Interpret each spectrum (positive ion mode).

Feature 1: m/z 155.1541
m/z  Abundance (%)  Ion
55.0544  8  C4H7+
60.0809  17  C3H10N+ loss of C6H9N
67.0543  12  C5H7+ loss of C4H12N2
71.0492  4
73.0760  50  C3H9N2+ loss of C6H10
81.0698  6  C6H9+ loss of C3H10N2
83.0854  8  C6H11+ loss of C3H8N2
90.9033  7
95.0491  6
95.0855  21  C7H11+ loss of C2H8N2
97.0649  4
109.0644  3
109.1010  10  C8H13+ loss of CH6N2
113.0596  3
113.0958  5
123.0804  6
137.0962  6
155.1542  100  precursor
Interpretation: Ion formula C9H19N2+; adduct and structure open. Class: Organonitrogen compounds. Observed at 1.1 min.

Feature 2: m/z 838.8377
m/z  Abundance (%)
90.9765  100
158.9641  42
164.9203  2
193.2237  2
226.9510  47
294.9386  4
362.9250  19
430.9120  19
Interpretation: No annotation. Observed at 1.4 min.

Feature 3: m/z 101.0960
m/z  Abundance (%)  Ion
53.0024  2
55.0545  12  C4H7+ loss of C2H6O
56.0578  14
59.0493  100  C3H7O+ loss of C3H6
69.0699  31  C5H9+ loss of CH4O
72.0807  3
83.0855  8  C6H11+ loss of H2O
84.0887  40
101.0961  17  precursor
Interpretation: Ion formula C6H13O+; adduct and structure open. Class: Organooxygen compounds. Observed at 1.1 min.

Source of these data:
Mass spectrometer: Q Exactive
Study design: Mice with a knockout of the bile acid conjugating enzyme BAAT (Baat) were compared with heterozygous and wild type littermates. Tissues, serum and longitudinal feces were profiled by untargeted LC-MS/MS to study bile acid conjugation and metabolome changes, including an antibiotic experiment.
Run type: blank
Title: BAAT knockout mouse metabolome
Keywords: Mouse, bile acid, BAAT
